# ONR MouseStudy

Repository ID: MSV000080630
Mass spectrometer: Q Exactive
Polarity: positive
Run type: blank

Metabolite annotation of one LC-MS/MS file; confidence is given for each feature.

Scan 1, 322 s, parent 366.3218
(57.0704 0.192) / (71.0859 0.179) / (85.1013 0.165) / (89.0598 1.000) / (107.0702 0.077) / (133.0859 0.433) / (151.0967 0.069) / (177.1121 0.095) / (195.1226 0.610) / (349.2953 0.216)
C19H44NO5+; most likely C19H40O5 as [M+NH4]+. No structure assigned. Likely class: Organooxygen compounds.
Ranked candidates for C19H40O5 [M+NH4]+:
2-[2-[2-(2-undecoxyethoxy)ethoxy]ethoxy]ethanol, CCCCCCCCCCCOCCOCCOCCOCCO: 49%
other: 51%
Peaks:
57.0704: C4H9+
71.0859: C5H11+
85.1013: C6H13+
107.0702: C4H11O3+
151.0967: C6H15O4+
195.1226: C8H19O5+ (loss of C11H25N)
349.2953: C19H41O5+ (loss of NH3)

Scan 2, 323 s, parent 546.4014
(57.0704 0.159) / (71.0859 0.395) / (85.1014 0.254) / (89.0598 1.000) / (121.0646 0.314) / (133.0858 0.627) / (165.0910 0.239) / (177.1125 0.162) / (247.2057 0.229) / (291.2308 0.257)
C29H56NO8+; most likely C29H52O8 as [M+NH4]+. No structure assigned. Likely class: Phenol ethers.
Ranked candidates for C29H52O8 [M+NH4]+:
CCCCCCCCCc1ccc(OCCOCCOCCOCCOCCOCCOCCO)cc1: 49%
CCCCCCC(C)(C)c1ccc(OCCOCCOCCOCCOCCOCCOCCO)cc1: 6%
CCC(C)CCC(CC)c1ccc(OCCOCCOCCOCCOCCOCCOCCO)cc1: 5%
CC(C)CCCCCCc1ccc(OCCOCCOCCOCCOCCOCCOCCO)cc1: 3%
other: 37%
Peaks:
57.0704: C4H9+
71.0859: C5H11+
85.1014: C6H13+
121.0646: C8H9O+
165.0910: C10H13O2+
247.2057: C17H27O+
291.2308: C19H31O2+

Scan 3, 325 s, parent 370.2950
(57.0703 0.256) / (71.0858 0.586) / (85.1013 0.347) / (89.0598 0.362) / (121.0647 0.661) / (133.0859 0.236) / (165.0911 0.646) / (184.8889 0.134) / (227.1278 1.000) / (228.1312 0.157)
C21H40NO4+; most likely C21H36O4 as [M+NH4]+. No structure assigned. Likely class: Phenol ethers.
Ranked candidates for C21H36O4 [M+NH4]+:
CCCCCCC(C)(C)c1ccc(OCCOCCOCCO)cc1: 30%
other: 70%
Peaks:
57.0703: C4H9+
71.0858: C5H11+
85.1013: C6H13+
121.0647: C8H9O+
165.0911: C10H13O2+
227.1278: C12H19O4+ (loss of C9H21N)

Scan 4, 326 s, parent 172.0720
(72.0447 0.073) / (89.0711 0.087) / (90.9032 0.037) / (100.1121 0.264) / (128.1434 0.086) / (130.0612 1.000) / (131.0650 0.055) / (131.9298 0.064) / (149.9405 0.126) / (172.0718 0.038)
C6H10N3O3+; most likely C6H9N3O3 as [M+H]+. No structure assigned.
Ranked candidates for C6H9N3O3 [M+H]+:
1-[2-(nitromethylidene)imidazolidin-1-yl]ethanone, CC(=O)N1CCNC1=C[N+](=O)[O-]: 11%
other: 89%
Peaks:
72.0447: C3H6NO+ (loss of C3H4N2O2)
89.0711: C3H9N2O+ (loss of C3HNO2)
130.0612: C4H8N3O2+ (loss of C2H2O)
172.0718: C6H10N3O3+ precursor

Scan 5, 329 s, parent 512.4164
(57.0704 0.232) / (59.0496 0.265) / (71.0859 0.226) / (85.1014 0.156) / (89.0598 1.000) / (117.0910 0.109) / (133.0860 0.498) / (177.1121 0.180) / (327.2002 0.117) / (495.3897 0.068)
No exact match. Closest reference: Polidocanol, CCCCCCCCCCCCOCCOCCOCCOCCOCCOCCOCCOCCOCCO ([M+NH4]+ 600.4681), shifted by -88.0524 (-C4H8O2). That gives C26H54O8 ([M+NH4]+). Treat the relationship as a lead only.
Peaks:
57.0704: C4H9+
71.0859: C5H11+
85.1014: C6H13+
89.0598: C4H9O2+
117.0910: C6H13O2+
133.0860: C6H13O3+
177.1121: C8H17O4+
327.2002: C14H31O8+ (loss of C12H27N)
495.3897: C26H55O8+ (loss of NH3)

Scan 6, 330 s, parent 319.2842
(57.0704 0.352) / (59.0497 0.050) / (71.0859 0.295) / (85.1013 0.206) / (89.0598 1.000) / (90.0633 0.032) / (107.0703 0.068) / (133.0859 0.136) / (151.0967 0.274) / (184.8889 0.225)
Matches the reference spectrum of Triethylene Glycol Monododecyl Ether. Formula C18H38O4, ion [M+H]+, structure CCCCCCCCCCCCOCCOCCOCCO. Chain, branch and double-bond positions are not determined.
Peaks:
57.0704: C4H9+
71.0859: C5H11+
85.1013: C6H13+
107.0703: C4H11O3+
151.0967: C6H15O4+ (loss of C12H24)

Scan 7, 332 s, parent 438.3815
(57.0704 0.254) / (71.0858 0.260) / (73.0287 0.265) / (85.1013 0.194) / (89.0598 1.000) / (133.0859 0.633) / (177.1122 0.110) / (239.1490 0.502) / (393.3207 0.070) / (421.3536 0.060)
C23H52NO6+; most likely C23H48O6 as [M+NH4]+. No structure assigned. Likely class: Organooxygen compounds.
Ranked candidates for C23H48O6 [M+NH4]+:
2-[2-[2-[2-(2-tridecoxyethoxy)ethoxy]ethoxy]ethoxy]ethanol, CCCCCCCCCCCCCOCCOCCOCCOCCOCCO: 44%
other: 56%
Peaks:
57.0704: C4H9+
71.0858: C5H11+
73.0287: C3H5O2+
85.1013: C6H13+
239.1490: C10H23O6+ (loss of C13H29N)
393.3207: C21H45O6+ (loss of C2H7N)
421.3536: C23H49O6+ (loss of NH3)

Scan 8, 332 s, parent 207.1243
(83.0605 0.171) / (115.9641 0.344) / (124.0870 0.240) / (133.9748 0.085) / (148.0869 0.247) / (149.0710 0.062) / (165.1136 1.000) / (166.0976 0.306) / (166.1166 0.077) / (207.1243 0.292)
Composition C10H15N4O+; not identified further.
Peaks:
83.0605: C4H7N2+ (loss of C6H8N2O)
124.0870: C6H10N3+ (loss of C4H5NO)
148.0869: C8H10N3+ (loss of C2H5NO)
149.0710: C8H9N2O+ (loss of C2H6N2)
165.1136: C8H13N4+ (loss of C2H2O)
166.0976: C8H12N3O+ (loss of C2H3N)
207.1243: C10H15N4O+ precursor

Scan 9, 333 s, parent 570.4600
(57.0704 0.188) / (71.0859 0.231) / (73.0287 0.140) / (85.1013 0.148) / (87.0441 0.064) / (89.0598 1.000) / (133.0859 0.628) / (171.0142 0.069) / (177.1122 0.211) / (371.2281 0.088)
Level 3: related to the [M+NH4]+ ion of Polidocanol, CCCCCCCCCCCCOCCOCCOCCOCCOCCOCCOCCOCCOCCO, with -CH2O (-30.0106 Da). Likely C29H60O9, observed as [M+NH4]+. Treat the relationship as a lead only.
Peaks:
57.0704: C4H9+
71.0859: C5H11+
85.1013: C6H13+
87.0441: C4H7O2+
89.0598: C4H9O2+
133.0859: C6H13O3+
177.1122: C8H17O4+

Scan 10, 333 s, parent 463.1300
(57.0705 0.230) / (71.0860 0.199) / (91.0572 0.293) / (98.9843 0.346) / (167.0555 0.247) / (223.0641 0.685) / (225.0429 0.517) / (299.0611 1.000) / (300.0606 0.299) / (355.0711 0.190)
Composition C23H22F3N2O3S+; not identified further.
Peaks:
57.0705: C4H9+
71.0860: C5H11+
91.0572: C4H11S+

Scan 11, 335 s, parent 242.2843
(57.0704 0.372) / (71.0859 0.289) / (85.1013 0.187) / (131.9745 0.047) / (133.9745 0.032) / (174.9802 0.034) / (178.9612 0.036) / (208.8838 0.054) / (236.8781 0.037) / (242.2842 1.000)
Composition C16H36N+; not identified further. Likely class: Organonitrogen compounds.
Peaks:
57.0704: C4H9+ (loss of C12H27N)
71.0859: C5H11+ (loss of C11H25N)
85.1013: C6H13+ (loss of C10H23N)
242.2842: C16H36N+ precursor

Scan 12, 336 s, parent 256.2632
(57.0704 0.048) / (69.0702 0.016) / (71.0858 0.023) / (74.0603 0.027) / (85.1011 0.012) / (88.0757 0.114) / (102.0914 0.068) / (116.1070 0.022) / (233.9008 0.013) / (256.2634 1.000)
Level 2: Palmitamide | C16H33NO | [M+H]+ | CCCCCCCCCCCCCCCC(N)=O Chain isomers are possible. Belongs to Lipids and lipid-like molecules > Fatty Acyls.
Peaks:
57.0704: C4H9+ (loss of C12H25NO)
69.0702: C5H9+ (loss of C11H25NO)
71.0858: C5H11+ (loss of C11H23NO)
74.0603: C3H8NO+ (loss of C13H26)
85.1011: C6H13+ (loss of C10H21NO)
88.0757: C4H10NO+ (loss of C12H24)
102.0914: C5H12NO+ (loss of C11H22)
116.1070: C6H14NO+ (loss of C10H20)
256.2634: C16H34NO+ precursor

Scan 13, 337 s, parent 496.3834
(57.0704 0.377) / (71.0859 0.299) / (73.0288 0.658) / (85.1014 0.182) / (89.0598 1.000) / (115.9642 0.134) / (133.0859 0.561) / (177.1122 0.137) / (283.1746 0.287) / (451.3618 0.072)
C25H54NO8+; most likely C25H50O8 as [M+NH4]+. No structure assigned. Likely class: Carboxylic acids and derivatives.
Ranked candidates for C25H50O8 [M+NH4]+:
CCCCCCCCCCCCOCCOCCOCCOCCOCCOCCOC=O (in silico): 18%
other: 82%
Peaks:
57.0704: C4H9+
71.0859: C5H11+
73.0288: C3H5O2+
85.1014: C6H13+
89.0598: C4H9O2+
133.0859: C6H13O3+
177.1122: C8H17O4+
283.1746: C12H27O7+
451.3618: C24H51O7+ (loss of CH3NO)

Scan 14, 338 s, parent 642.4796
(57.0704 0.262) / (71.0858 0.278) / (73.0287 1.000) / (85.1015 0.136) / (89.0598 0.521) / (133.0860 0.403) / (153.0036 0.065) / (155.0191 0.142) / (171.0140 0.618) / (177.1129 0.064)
C32H68NO11+; most likely C32H64O11 as [M+NH4]+. No structure assigned.
Ranked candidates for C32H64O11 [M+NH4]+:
CCCCCCCCCCCCCOCCOCCOCCOCCOCCOCCOCCOCCOCCOC=O (in silico): 5%
CCCCCCCCCCCCCC(=O)OCCOCCOCCOCCOCCOCCOCCOCCOCCO: 4%
CCCCCCCCCCCCOCCOCCOCCOCCOCCOCCOCCOCCOCCOC(C)=O: 4%
other: 87%
Peaks:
57.0704: C4H9+
71.0858: C5H11+
73.0287: C3H5O2+
85.1015: C6H13+
89.0598: C4H9O2+
133.0860: C6H13O3+
153.0036: C3H5O7+
155.0191: C3H7O7+
171.0140: C3H7O8+
177.1129: C8H17O4+

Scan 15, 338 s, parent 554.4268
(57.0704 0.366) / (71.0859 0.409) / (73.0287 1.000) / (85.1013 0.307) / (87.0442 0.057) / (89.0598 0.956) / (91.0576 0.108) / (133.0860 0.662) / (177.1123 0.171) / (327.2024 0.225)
C28H60NO9+; most likely C28H56O9 as [M+NH4]+. No structure assigned.
Ranked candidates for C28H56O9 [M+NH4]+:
CCCCCCCCCCCCCC(=O)OCCOCCOCCOCCOCCOCCOCCO: 25%
other: 75%
Peaks:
57.0704: C4H9+
71.0859: C5H11+
73.0287: C3H5O2+
85.1013: C6H13+
87.0442: C4H7O2+
89.0598: C4H9O2+
133.0860: C6H13O3+
177.1123: C8H17O4+
327.2024: C14H31O8+

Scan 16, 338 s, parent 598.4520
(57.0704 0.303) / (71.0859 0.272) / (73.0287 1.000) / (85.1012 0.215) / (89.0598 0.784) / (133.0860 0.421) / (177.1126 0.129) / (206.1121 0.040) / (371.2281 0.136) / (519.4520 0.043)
C30H64NO10+; most likely C30H60O10 as [M+NH4]+. No structure assigned. Likely class: Carboxylic acids and derivatives.
Ranked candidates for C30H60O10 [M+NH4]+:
CCCCCCCCCCCCCOCCOCCOCCOCCOCCOCCOCCOCCOC=O (in silico): 18%
CCCCCCCCCCCCCOCCOCCOCCOCCOCCOCCOCCOCCC(=O)O: 4%
other: 78%
Peaks:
57.0704: C4H9+
71.0859: C5H11+
73.0287: C3H5O2+
85.1012: C6H13+
89.0598: C4H9O2+
133.0860: C6H13O3+
177.1126: C8H17O4+
371.2281: C16H35O9+

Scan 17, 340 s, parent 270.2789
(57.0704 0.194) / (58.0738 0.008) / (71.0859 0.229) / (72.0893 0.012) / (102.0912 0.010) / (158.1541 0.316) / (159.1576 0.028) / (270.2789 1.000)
C17H36NO+; most likely C17H35NO as [M+H]+. No structure assigned.
Ranked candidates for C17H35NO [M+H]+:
N,N-bis(2-ethylhexyl)formamide, CCCCC(CC)CN(C=O)CC(CC)CCCC: 28%
N,N-dioctylformamide, CCCCCCCCN(C=O)CCCCCCCC: 6%
N-octylnonanamide, CCCCCCCCNC(=O)CCCCCCCC: 4%
other: 62%
Peaks:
57.0704: C4H9+
71.0859: C5H11+ (loss of C12H25NO)
158.1541: C9H20NO+ (loss of C8H16)
270.2789: C17H36NO+ precursor

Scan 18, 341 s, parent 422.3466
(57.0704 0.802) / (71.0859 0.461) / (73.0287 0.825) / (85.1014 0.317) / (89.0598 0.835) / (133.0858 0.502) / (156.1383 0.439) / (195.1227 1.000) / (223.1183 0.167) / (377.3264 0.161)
Composition C22H48NO6+; not identified further. Likely class: Carboxylic acids and derivatives.
Peaks:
57.0704: C4H9+
71.0859: C5H11+
73.0287: C3H5O2+
85.1014: C6H13+
156.1383: C9H18NO+
195.1227: C8H19O5+
223.1183: C9H19O6+ (loss of C13H29N)
377.3264: C21H45O5+ (loss of CH3NO)

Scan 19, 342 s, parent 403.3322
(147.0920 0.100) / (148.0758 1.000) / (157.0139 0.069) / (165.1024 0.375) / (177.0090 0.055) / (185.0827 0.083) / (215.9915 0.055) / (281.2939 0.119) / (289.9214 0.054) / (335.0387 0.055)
C25H43N2O2+; most likely C25H42N2O2 as [M+H]+. No structure assigned. Likely class: Benzene and substituted derivatives.
Peaks:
147.0920: C9H11N2+
148.0758: C9H10NO+
165.1024: C9H13N2O+
281.2939: C18H37N2+ (loss of C7H6O2)

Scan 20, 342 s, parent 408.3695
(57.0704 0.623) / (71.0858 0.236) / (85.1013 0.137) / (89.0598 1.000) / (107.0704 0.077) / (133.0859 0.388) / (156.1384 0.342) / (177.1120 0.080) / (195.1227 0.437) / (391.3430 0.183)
Composition C22H50NO5+; not identified further.
Peaks:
57.0704: C4H9+
71.0858: C5H11+
85.1013: C6H13+
107.0704: C4H11O3+
156.1384: C9H18NO+
195.1227: C8H19O5+
391.3430: C22H47O5+ (loss of NH3)

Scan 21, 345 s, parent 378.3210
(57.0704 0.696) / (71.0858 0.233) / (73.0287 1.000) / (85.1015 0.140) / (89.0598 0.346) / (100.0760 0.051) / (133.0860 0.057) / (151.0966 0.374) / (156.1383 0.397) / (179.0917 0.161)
Composition C20H44NO5+; not identified further.
Peaks:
57.0704: C4H9+
71.0858: C5H11+
73.0287: C3H5O2+
85.1015: C6H13+
151.0966: C6H15O4+
156.1383: C9H18NO+
179.0917: C7H15O5+ (loss of C13H29N)

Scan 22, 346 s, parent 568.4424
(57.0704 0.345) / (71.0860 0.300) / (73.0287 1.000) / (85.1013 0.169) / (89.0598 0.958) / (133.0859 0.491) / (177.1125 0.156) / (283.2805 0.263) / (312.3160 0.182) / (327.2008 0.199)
C29H62NO9+; most likely C29H58O9 as [M+NH4]+. No structure assigned.
Peaks:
57.0704: C4H9+
71.0860: C5H11+
73.0287: C3H5O2+
85.1013: C6H13+
89.0598: C4H9O2+
133.0859: C6H13O3+
177.1125: C8H17O4+
327.2008: C14H31O8+

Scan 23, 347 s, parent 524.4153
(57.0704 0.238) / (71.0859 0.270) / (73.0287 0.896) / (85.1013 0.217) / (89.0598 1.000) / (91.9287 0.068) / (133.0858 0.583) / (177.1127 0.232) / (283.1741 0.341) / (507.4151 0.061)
C27H58NO8+; most likely C27H54O8 as [M+NH4]+. No structure assigned. Likely class: Carboxylic acids and derivatives.
Ranked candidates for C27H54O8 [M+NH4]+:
CCCCCCCCCCCCCCOCCOCCOCCOCCOCCOCCOC=O (in silico): 14%
other: 86%
Peaks:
57.0704: C4H9+
71.0859: C5H11+
73.0287: C3H5O2+
85.1013: C6H13+
283.1741: C12H27O7+

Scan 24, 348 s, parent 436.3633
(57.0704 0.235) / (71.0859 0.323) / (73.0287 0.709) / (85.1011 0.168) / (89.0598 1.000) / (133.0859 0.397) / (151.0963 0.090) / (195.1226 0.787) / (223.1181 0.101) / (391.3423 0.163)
C23H50NO6+; most likely C23H46O6 as [M+NH4]+. No structure assigned.
Ranked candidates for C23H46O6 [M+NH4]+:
CCCCCCCCCCCCCCOCCOCCOCCOCCOC=O (in silico): 21%
other: 79%
Peaks:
57.0704: C4H9+
71.0859: C5H11+
73.0287: C3H5O2+
85.1011: C6H13+
151.0963: C6H15O4+
195.1226: C8H19O5+
223.1181: C9H19O6+
391.3423: C22H47O5+ (loss of CH3NO)

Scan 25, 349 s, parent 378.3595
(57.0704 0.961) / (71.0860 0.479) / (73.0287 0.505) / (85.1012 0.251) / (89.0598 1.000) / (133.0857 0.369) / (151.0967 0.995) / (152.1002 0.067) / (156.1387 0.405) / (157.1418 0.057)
Composition C21H48NO4+; not identified further. Likely class: Organooxygen compounds.
Peaks:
57.0704: C4H9+
71.0860: C5H11+
73.0287: C3H5O2+
85.1012: C6H13+
151.0967: C6H15O4+
156.1387: C9H18NO+

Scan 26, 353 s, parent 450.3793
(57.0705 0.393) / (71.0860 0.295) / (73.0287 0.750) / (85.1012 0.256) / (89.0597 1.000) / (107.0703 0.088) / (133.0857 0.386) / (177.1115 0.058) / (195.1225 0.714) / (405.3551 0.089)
C24H52NO6+; most likely C24H48O6 as [M+NH4]+. No structure assigned.
Ranked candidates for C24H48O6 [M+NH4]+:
CCCCCCCCCCCCCCCOCCOCCOCCOCCOC=O (in silico): 20%
other: 80%
Peaks:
57.0705: C4H9+
71.0860: C5H11+
73.0287: C3H5O2+
85.1012: C6H13+
107.0703: C4H11O3+
195.1225: C8H19O5+
405.3551: C23H49O5+ (loss of CH3NO)

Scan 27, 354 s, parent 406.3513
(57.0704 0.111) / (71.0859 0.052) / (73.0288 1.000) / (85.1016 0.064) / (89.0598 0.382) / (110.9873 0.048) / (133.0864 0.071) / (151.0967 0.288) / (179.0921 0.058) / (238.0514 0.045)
C22H48NO5+; most likely C22H44O5 as [M+NH4]+. No structure assigned.
Ranked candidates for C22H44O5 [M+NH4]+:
CCCCCCCCCCCCCCCOCCOCCOCCOC=O (in silico): 16%
other: 84%
Peaks:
57.0704: C4H9+
71.0859: C5H11+
73.0288: C3H5O2+
85.1016: C6H13+
151.0967: C6H15O4+
179.0921: C7H15O5+

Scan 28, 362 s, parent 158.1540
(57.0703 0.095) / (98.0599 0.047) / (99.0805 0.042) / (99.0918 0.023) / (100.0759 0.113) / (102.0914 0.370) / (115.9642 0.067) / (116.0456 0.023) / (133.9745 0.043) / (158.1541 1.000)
C9H20NO+; most likely C9H19NO as [M+H]+. No structure assigned.
Peaks:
57.0703: C4H9+ (loss of C5H11NO)
99.0805: C6H11O+ (loss of C3H9N)
100.0759: C5H10NO+ (loss of C4H10)
102.0914: C5H12NO+ (loss of C4H8)
158.1541: C9H20NO+ precursor

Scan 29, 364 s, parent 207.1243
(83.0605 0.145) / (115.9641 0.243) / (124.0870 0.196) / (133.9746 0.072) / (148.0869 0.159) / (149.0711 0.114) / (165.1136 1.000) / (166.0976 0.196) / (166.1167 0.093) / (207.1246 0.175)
Composition C10H15N4O+; not identified further.
Peaks:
83.0605: C4H7N2+ (loss of C6H8N2O)
124.0870: C6H10N3+ (loss of C4H5NO)
148.0869: C8H10N3+ (loss of C2H5NO)
149.0711: C8H9N2O+ (loss of C2H6N2)
165.1136: C8H13N4+ (loss of C2H2O)
166.0976: C8H12N3O+ (loss of C2H3N)
207.1246: C10H15N4O+ precursor

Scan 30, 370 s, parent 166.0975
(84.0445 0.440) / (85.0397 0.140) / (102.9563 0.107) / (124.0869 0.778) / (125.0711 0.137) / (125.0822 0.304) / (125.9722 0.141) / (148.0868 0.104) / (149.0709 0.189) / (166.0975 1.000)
Composition C8H12N3O+; not identified further.
Peaks:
84.0445: C4H6NO+ (loss of C4H6N2)
85.0397: C3H5N2O+ (loss of C5H7N)
124.0869: C6H10N3+ (loss of C2H2O)
125.0711: C6H9N2O+ (loss of C2H3N)
148.0868: C8H10N3+ (loss of H2O)
149.0709: C8H9N2O+ (loss of NH3)
166.0975: C8H12N3O+ precursor

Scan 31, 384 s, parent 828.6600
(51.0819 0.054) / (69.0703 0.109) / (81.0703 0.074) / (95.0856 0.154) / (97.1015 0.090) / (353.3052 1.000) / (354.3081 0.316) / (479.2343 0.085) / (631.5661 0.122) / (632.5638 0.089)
Level 3: MGDG 19:1_19:1 | C47H86O10 | [M+NH4]+. Double-bond positions are not determined.
Peaks:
69.0703: C5H9+
81.0703: C6H9+
95.0856: C7H11+
97.1015: C7H13+
353.3052: C22H41O3+
631.5661: C41H75O4+ (loss of C6H15NO6)
632.5638: C40H74NO4+ (loss of C7H16O6)

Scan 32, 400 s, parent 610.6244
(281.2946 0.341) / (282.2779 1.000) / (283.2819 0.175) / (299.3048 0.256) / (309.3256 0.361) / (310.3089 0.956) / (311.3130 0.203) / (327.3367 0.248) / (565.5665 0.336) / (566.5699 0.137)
Composition C38H80N3O2+; not identified further. This ion alone may not settle the call.
Peaks:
281.2946: C18H37N2+
282.2779: C18H36NO+
299.3048: C18H39N2O+
309.3256: C20H41N2+
310.3089: C20H40NO+
327.3367: C20H43N2O+
565.5665: C36H73N2O2+ (loss of C2H7N)

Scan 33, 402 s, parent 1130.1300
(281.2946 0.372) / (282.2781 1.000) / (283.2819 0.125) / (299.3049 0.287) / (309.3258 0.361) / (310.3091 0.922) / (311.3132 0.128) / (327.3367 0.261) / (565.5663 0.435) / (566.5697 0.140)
Composition C72H145N4O4+; not identified further.
Ranked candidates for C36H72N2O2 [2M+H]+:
N-[2-(hexadecanoylamino)ethyl]octadecanamide, CCCCCCCCCCCCCCCCCC(=O)NCCNC(=O)CCCCCCCCCCCCCCC: 30%
other: 70%
Peaks:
281.2946: C18H37N2+
282.2781: C18H36NO+
299.3049: C18H39N2O+
309.3258: C20H41N2+
327.3367: C20H43N2O+

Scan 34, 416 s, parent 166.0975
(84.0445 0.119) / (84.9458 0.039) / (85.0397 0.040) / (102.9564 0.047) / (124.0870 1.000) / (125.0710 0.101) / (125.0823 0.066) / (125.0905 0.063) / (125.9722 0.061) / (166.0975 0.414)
C8H12N3O+; most likely C8H11N3O as [M+H]+. No structure assigned.
Ranked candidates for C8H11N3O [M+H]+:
N-(2,5-dimethylpyrimidin-4-yl)acetamide, CC(=O)Nc1nc(C)ncc1C (in silico): 9%
CC(=O)Nc1cnc(C)nc1C (in silico): 4%
CC(=O)Nc1nc(C)cnc1C (in silico): 4%
other: 83%
Peaks:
84.0445: C4H6NO+ (loss of C4H6N2)
124.0870: C6H10N3+ (loss of C2H2O)
125.0710: C6H9N2O+ (loss of C2H3N)
166.0975: C8H12N3O+ precursor

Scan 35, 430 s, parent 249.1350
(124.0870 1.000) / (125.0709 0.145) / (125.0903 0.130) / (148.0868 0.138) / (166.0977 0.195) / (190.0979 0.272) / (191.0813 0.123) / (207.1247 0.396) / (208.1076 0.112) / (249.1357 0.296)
Level 4: C12H16N4O2 | [M+H]+.
Peaks:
124.0870: C6H10N3+ (loss of C6H7NO2)
125.0709: C6H9N2O+ (loss of C6H8N2O)
148.0868: C8H10N3+ (loss of C4H7NO2)
166.0977: C8H12N3O+ (loss of C4H5NO)
190.0979: C10H12N3O+ (loss of C2H5NO)
191.0813: C10H11N2O2+ (loss of C2H6N2)
207.1247: C10H15N4O+ (loss of C2H2O)
208.1076: C10H14N3O2+ (loss of C2H3N)
249.1357: C12H17N4O2+ precursor

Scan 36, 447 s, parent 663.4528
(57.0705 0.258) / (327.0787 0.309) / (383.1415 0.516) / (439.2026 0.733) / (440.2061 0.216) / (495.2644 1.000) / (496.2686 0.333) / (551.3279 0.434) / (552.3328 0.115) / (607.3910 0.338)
[M+H]+ of C42H63O4P. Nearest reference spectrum Tris(2,4-di-tert-butylphenyl)phosphate, C(C)(C)(C)c1cc(C(C)(C)C)ccc1OP(=O)(Oc1ccc(C(C)(C)C)cc1C(C)(C)C)Oc1ccc(C(C)(C)C)cc1C(C)(C)C; the fit is partial, so an isomer is as likely. Class: Organic phosphoric acids and derivatives.
Peaks:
383.1415: C22H24O4P+
439.2026: C26H32O4P+
495.2644: C30H40O4P+ (loss of C12H24)
551.3279: C34H48O4P+ (loss of C8H16)
607.3910: C38H56O4P+ (loss of C4H8)

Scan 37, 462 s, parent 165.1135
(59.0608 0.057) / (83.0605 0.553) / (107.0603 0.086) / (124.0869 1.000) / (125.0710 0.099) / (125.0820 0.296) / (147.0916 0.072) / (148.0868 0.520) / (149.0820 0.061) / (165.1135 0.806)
Composition C8H13N4+; not identified further.
Peaks:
59.0608: C2H7N2+ (loss of C6H6N2)
83.0605: C4H7N2+ (loss of C4H6N2)
107.0603: C6H7N2+ (loss of C2H6N2)
124.0869: C6H10N3+ (loss of C2H3N)
125.0820: C5H9N4+ (loss of C3H4)
148.0868: C8H10N3+ (loss of NH3)
149.0820: C7H9N4+ (loss of CH4)
165.1135: C8H13N4+ precursor
